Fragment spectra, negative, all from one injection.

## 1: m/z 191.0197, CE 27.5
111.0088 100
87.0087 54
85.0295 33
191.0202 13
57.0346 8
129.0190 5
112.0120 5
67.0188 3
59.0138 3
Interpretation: Neutral formula C6H8O7 ([M-H]-); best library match Citric acid, SMILES O=C(O)CC(O)(CC(=O)O)C(=O)O.
Peak assignments: m/z 191.0202 C6H7O7- precursor | m/z 129.0190 C5H5O4- (loss of CH2O3) | m/z 111.0088 C5H3O3- (loss of CH4O4) | m/z 87.0087 C3H3O3- | m/z 85.0295 C4H5O2- | m/z 57.0346 C3H5O-

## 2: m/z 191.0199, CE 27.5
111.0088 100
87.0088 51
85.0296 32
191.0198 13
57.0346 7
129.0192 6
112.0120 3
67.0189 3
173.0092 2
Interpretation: Neutral formula C6H8O7 ([M-H]-); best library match Citric acid, SMILES O=C(O)CC(O)(CC(=O)O)C(=O)O.
Peak assignments: m/z 191.0198 C6H7O7- precursor | m/z 173.0092 C6H5O6- (loss of H2O) | m/z 129.0192 C5H5O4- (loss of CH2O3) | m/z 111.0088 C5H3O3- (loss of CH4O4) | m/z 87.0088 C3H3O3- | m/z 85.0296 C4H5O2- | m/z 57.0346 C3H5O-

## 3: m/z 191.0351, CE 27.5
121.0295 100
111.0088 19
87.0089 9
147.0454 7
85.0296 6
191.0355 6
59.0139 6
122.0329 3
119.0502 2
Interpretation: Ion C10H7O4-, likely [M-H]- of C10H8O4; structure open.
Peak assignments: m/z 191.0355 C10H7O4- precursor | m/z 147.0454 C9H7O2- (loss of CO2) | m/z 121.0295 C7H5O2- (loss of C3H2O2) | m/z 111.0088 C5H3O3- (loss of C5H4O) | m/z 87.0089 C3H3O3- | m/z 59.0139 C2H3O2-

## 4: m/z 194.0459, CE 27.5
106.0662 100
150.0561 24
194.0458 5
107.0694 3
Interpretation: Ion C9H8NO4-, likely [M-H]- of C9H9NO4; structure open.
Peak assignments: m/z 194.0458 C9H8NO4- precursor | m/z 150.0561 C8H8NO2- (loss of CO2) | m/z 106.0662 C7H8N- (loss of C2O4)

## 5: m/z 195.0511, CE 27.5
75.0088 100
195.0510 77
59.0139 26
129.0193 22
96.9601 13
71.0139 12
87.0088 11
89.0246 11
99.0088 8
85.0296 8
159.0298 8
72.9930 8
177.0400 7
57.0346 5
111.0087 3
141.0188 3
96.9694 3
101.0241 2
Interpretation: Level 3: C6H12O7 | [M-H]- | Gluconic acid or isomer | C(O)(C(=O)O)C(O)C(O)C(O)CO.
Peak assignments: m/z 195.0510 C6H11O7- precursor | m/z 177.0400 C6H9O6- (loss of H2O) | m/z 159.0298 C6H7O5- (loss of 2 H2O) | m/z 129.0193 C5H5O4- (loss of CH6O3) | m/z 99.0088 C4H3O3- (loss of C2H8O4) | m/z 89.0246 C3H5O3- | m/z 87.0088 C3H3O3- | m/z 85.0296 C4H5O2- | m/z 75.0088 C2H3O3- | m/z 72.9930 C2HO3- | m/z 71.0139 C3H3O2- | m/z 59.0139 C2H3O2- | m/z 57.0346 C3H5O-

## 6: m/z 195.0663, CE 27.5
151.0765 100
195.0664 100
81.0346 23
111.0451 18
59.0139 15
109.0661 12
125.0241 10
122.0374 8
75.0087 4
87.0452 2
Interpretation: Level 3: related to the [M-H]- ion of phlorisovalerophenone, CC(C)CC(=O)c1c(O)cc(O)cc1O, with -CH2 (-14.0157 Da). Likely C10H12O4, observed as [M-H]-. Reads as one CH2 fewer (demethylated form or lower homolog). The scaffold is a hypothesis.
Peak assignments: m/z 195.0664 C10H11O4- precursor | m/z 151.0765 C9H11O2- (loss of CO2) | m/z 125.0241 C6H5O3- (loss of C4H6O) | m/z 111.0451 C6H7O2- (loss of C4H4O2) | m/z 109.0661 C7H9O- (loss of C3H2O3) | m/z 87.0452 C4H7O2- | m/z 81.0346 C5H5O- | m/z 59.0139 C2H3O2-

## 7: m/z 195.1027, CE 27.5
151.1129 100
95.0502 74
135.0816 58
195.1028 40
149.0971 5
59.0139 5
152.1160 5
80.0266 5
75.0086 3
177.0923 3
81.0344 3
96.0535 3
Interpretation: Tentative composition C11H15O3-.
Peak assignments: m/z 195.1028 C11H15O3- precursor | m/z 151.1129 C10H15O- (loss of CO2) | m/z 149.0971 C10H13O- (loss of CH2O2) | m/z 135.0816 C9H11O- (loss of C2H4O2) | m/z 95.0502 C6H7O- | m/z 59.0139 C2H3O2-

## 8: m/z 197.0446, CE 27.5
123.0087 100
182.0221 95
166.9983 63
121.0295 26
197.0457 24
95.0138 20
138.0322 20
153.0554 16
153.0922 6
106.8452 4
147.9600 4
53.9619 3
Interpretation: C9H10O5, seen as [M-H]-. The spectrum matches Syringic acid, COc1cc(C(=O)O)cc(OC)c1O (MSI level 2). No standard was run, so an isomer is possible.
Peak assignments: m/z 197.0457 C9H9O5- precursor | m/z 182.0221 C8H6O5-• | m/z 153.0554 C8H9O3- (loss of CO2) | m/z 138.0322 C7H6O3-• | m/z 121.0295 C7H5O2- (loss of C2H4O3) | m/z 95.0138 C5H3O2-

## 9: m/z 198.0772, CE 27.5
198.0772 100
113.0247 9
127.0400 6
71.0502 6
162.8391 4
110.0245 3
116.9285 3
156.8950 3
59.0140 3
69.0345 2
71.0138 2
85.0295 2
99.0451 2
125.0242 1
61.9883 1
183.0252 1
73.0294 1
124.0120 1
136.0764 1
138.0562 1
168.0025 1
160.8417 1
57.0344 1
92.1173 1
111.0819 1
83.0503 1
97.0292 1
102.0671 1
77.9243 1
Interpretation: Ion formula C9H12NO4-; adduct and structure open.
Peak assignments: m/z 198.0772 C9H12NO4- precursor | m/z 138.0562 C7H8NO2- (loss of C2H4O2) | m/z 136.0764 C8H10NO- (loss of CH2O3) | m/z 127.0400 C6H7O3- (loss of C3H5NO) | m/z 125.0242 C6H5O3- (loss of C3H7NO) | m/z 113.0247 C5H5O3- (loss of C4H7NO) | m/z 111.0819 C7H11O- (loss of C2HNO3) | m/z 110.0245 C5H4NO2- (loss of C4H8O2) | m/z 99.0451 C5H7O2- (loss of C4H5NO2) | m/z 97.0292 C5H5O2- | m/z 85.0295 C4H5O2- | m/z 83.0503 C5H7O- | m/z 73.0294 C3H5O2- | m/z 71.0502 C4H7O- | m/z 71.0138 C3H3O2- | m/z 69.0345 C4H5O- | m/z 59.0140 C2H3O2- | m/z 57.0344 C3H5O-

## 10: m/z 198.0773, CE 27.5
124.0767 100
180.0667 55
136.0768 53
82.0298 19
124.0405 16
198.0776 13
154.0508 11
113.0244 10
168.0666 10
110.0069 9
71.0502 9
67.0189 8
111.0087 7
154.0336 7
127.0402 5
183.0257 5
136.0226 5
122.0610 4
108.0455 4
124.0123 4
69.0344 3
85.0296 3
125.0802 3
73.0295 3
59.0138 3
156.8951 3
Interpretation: Ion formula C9H12NO4-; adduct and structure open.
Peak assignments: m/z 198.0776 C9H12NO4- precursor | m/z 180.0667 C9H10NO3- (loss of H2O) | m/z 168.0666 C8H10NO3- (loss of CH2O) | m/z 154.0508 C7H8NO3- (loss of C2H4O) | m/z 136.0768 C8H10NO- (loss of CH2O3) | m/z 127.0402 C6H7O3- (loss of C3H5NO) | m/z 124.0767 C7H10NO- (loss of C2H2O3) | m/z 124.0405 C6H6NO2- (loss of C3H6O2) | m/z 122.0610 C7H8NO- (loss of C2H4O3) | m/z 113.0244 C5H5O3- (loss of C4H7NO) | m/z 111.0087 C5H3O3- (loss of C4H9NO) | m/z 82.0298 C4H4NO- | m/z 71.0502 C4H7O- | m/z 67.0189 C4H3O-

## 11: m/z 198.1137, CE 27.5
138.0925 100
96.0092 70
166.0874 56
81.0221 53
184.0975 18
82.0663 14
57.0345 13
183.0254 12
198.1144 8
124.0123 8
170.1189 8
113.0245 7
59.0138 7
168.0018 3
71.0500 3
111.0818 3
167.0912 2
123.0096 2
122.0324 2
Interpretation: Ion formula C10H16NO3-; adduct and structure open.
Peak assignments: m/z 198.1144 C10H16NO3- precursor | m/z 184.0975 C9H14NO3- (loss of CH2) | m/z 170.1189 C9H16NO2- (loss of CO) | m/z 166.0874 C9H12NO2- (loss of CH4O) | m/z 138.0925 C8H12NO- (loss of C2H4O2) | m/z 113.0245 C5H5O3- (loss of C5H11N) | m/z 96.0092 C4H2NO2- | m/z 82.0663 C5H8N- | m/z 81.0221 C4H3NO-• | m/z 59.0138 C2H3O2- | m/z 57.0345 C3H5O-

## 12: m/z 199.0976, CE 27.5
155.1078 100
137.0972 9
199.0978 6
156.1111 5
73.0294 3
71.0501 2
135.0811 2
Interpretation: Ion C10H15O4-, likely [M-H]- of C10H16O4; structure open.
Peak assignments: m/z 199.0978 C10H15O4- precursor | m/z 155.1078 C9H15O2- (loss of CO2) | m/z 137.0972 C9H13O- (loss of CH2O3)
Structure candidates for C10H16O4 [M-H]-, most likely first: 2,7-dimethyloct-4-enedioic acid, CC(CC=CCC(C)C(=O)O)C(=O)O: 11% | 2,6R-Dimethyl-2E-octen-1,8-dioic acid, CC(=CCCC(C)CC(=O)O)C(=O)O: 7% | none of these: 82%

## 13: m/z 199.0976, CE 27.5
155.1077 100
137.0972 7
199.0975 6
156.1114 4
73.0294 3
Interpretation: Ion C10H15O4-, likely [M-H]- of C10H16O4; structure open.
Peak assignments: m/z 199.0975 C10H15O4- precursor | m/z 155.1077 C9H15O2- (loss of CO2) | m/z 137.0972 C9H13O- (loss of CH2O3)
Structure candidates for C10H16O4 [M-H]-, most likely first: 2,7-dimethyloct-4-enedioic acid, CC(CC=CCC(C)C(=O)O)C(=O)O: 11% | 2,6R-Dimethyl-2E-octen-1,8-dioic acid, CC(=CCCC(C)CC(=O)O)C(=O)O: 7% | none of these: 82%

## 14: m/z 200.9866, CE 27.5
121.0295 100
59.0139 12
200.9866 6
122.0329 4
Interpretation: Ion C7H5O5S-, likely [M-H]- of C7H6O5S; structure open.
Peak assignments: m/z 200.9866 C7H5O5S- precursor | m/z 121.0295 C7H5O2- (loss of SO3)
Structure candidates for C7H6O5S [M-H]-, most likely first: benzoic acid sulfate, O=C(OS(=O)(=O)O)c1ccccc1: 12% | O=Cc1cccc(OS(=O)(=O)O)c1: 5% | none of these: 83%

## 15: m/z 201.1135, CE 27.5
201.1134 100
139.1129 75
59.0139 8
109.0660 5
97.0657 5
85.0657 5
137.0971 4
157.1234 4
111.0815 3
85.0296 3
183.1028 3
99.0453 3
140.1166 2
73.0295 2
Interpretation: Ion C10H17O4-, likely [M-H]- of C10H18O4; structure open. Class: Fatty Acyls.
Peak assignments: m/z 201.1134 C10H17O4- precursor | m/z 157.1234 C9H17O2- (loss of CO2) | m/z 139.1129 C9H15O- (loss of CH2O3) | m/z 137.0971 C9H13O- (loss of CH2O2 + H2O) | m/z 111.0815 C7H11O- (loss of C3H6O3) | m/z 109.0660 C7H9O- (loss of C3H8O3) | m/z 97.0657 C6H9O- | m/z 85.0657 C5H9O- | m/z 59.0139 C2H3O2-

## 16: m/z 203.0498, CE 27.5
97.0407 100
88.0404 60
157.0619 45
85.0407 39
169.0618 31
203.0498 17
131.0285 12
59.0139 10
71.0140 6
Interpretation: Ion C7H11N2O3S-, likely [M-H]- of C7H12N2O3S; structure open.
Peak assignments: m/z 203.0498 C7H11N2O3S- precursor | m/z 169.0618 C7H9N2O3- (loss of H2S) | m/z 157.0619 C6H9N2O3- (loss of CH2S) | m/z 131.0285 C4H7N2OS- (loss of C3H4O2) | m/z 97.0407 C4H5N2O- | m/z 88.0404 C3H6NO2- | m/z 85.0407 C3H5N2O- | m/z 71.0140 C3H3O2- | m/z 59.0139 C2H3O2-
Structure candidates for C7H12N2O3S [M-H]-, most likely first: 3-(1,3-thiazolidine-2-carbonylamino)propanoic acid, O=C(O)CCNC(=O)C1NCCS1: 16% | 3-(1,3-thiazolidine-4-carbonylamino)propanoic acid, O=C(O)CCNC(=O)C1CSCN1: 6% | CC(CO)NC(=O)C1CSC(=O)N1: 5% | none of these: 73%

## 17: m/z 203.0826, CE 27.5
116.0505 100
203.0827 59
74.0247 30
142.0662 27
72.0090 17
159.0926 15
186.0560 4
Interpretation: [M-H]- of Tryptophan (C11H12N2O2); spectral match. NC(Cc1c[nH]c2ccccc12)C(=O)O.
Peak assignments: m/z 203.0827 C11H11N2O2- precursor | m/z 186.0560 C11H8NO2- (loss of NH3) | m/z 159.0926 C10H11N2- (loss of CO2) | m/z 142.0662 C10H8N- (loss of CH3NO2) | m/z 116.0505 C8H6N- from *c1c[nH]c2ccccc12 | m/z 74.0247 C2H4NO2- glycinate | m/z 72.0090 C2H2NO2-

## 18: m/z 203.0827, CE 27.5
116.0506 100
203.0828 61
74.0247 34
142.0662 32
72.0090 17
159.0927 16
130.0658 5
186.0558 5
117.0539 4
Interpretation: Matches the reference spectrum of Tryptophan. Formula C11H12N2O2, ion [M-H]-, structure NC(Cc1c[nH]c2ccccc12)C(=O)O.
Peak assignments: m/z 203.0828 C11H11N2O2- precursor | m/z 186.0558 C11H8NO2- (loss of NH3) | m/z 159.0927 C10H11N2- (loss of CO2) | m/z 142.0662 C10H8N- (loss of CH3NO2) | m/z 130.0658 C9H8N- from *Cc1c[nH]c2ccccc12 | m/z 116.0506 C8H6N- from *c1c[nH]c2ccccc12 | m/z 74.0247 C2H4NO2- glycinate | m/z 72.0090 C2H2NO2-

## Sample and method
Organism listed for the study: Glycine max
Acquired on: Q Exactive
Dataset: Reference metabolome of Glycine max, several tissues, redundant spectra removed
